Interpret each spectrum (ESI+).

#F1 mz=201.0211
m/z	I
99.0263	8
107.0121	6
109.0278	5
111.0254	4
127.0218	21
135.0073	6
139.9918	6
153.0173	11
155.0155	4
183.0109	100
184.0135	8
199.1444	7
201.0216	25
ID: C8H9O4S+; most likely C8H8O4S as [M+H]+. No structure assigned. Class: Benzene and substituted derivatives. Observed at 292 s.
Peaks: 201.0216 C8H9O4S+ (precursor) | 183.0109 C8H7O3S+ (H2O lost) | 155.0155 C7H7O2S+ (CH2O2 lost) | 153.0173 C7H5O4+ (CH4S lost) | 111.0254 C6H7S+ (C2H2O4 lost) | 109.0278 C6H5O2+ (C2H4O2S lost) | 99.0263 C5H7S+ (C3H2O4 lost)
Structure candidates for C8H8O4S [M+H]+, most likely first: CSc1cc(O)c(C(=O)O)cc1O (in silico): 0.07 | CSc1ccc(C(=O)O)c(O)c1O (in silico): 0.03 | CSc1cc(O)c(O)c(C(=O)O)c1 (in silico): 0.03 | not listed: 0.87

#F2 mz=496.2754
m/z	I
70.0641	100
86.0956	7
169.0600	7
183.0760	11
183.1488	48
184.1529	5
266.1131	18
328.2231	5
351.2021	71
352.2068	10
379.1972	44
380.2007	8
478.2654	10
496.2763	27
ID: C23H38N5O7+; most likely C23H37N5O7 as [M+H]+. No structure assigned. Class: Polypeptides. Observed at 291 s.
Peaks: 496.2763 C23H38N5O7+ (precursor) | 478.2654 C23H36N5O6+ (H2O lost) | 379.1972 C18H27N4O5+ (C5H11NO2 lost) | 351.2021 C17H27N4O4+ (C6H11NO3 lost) | 266.1131 C12H16N3O4+ | 183.1488 C10H19N2O+ | 183.0760 C8H11N2O3+ | 169.0600 C7H9N2O3+ | 86.0956 C5H12N+ | 70.0641 C4H8N+
Structure candidates for C23H37N5O7 [M+H]+, most likely first: CCC(C)C(NC(=O)C1CCCN1C(=O)CNC(=O)C1CCC(=O)N1)C(=O)NC(C(=O)O)C(C)C (in silico): 0.08 | CC(C)CC(NC(=O)C1CCCN1C(=O)CNC(=O)C1CCC(=O)N1)C(=O)NC(C(=O)O)C(C)C (in silico): 0.06 | not listed: 0.86

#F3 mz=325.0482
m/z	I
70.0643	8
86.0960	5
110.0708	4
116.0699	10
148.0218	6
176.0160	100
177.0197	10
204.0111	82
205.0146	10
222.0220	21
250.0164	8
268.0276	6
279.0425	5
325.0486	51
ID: C13H13N2O6S+; most likely C13H12N2O6S as [M+H]+. No structure assigned. Class: Carboxylic acids and derivatives. Observed at 292 s.
Peaks: 325.0486 C13H13N2O6S+ (precursor) | 279.0425 C12H11N2O4S+ (CH2O2 lost) | 268.0276 C11H10NO5S+ (C2H3NO lost) | 250.0164 C11H8NO4S+ (C2H5NO2 lost) | 222.0220 C10H8NO3S+ (C3H5NO3 lost) | 204.0111 C10H6NO2S+ (C3H7NO4 lost) | 176.0160 C9H6NOS+ (C4H7NO5 lost) | 148.0218 C8H6NS+ (C5H7NO6 lost) | 70.0643 C4H8N+

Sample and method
Sample origin: Burkholderia cenocepacia
Instrument: impact II
Sample metadata: extract: C18 SPE; genotype: wild type; method: positive mode, impact II; strain: J2315; medium: M9 minimal medium
Dataset: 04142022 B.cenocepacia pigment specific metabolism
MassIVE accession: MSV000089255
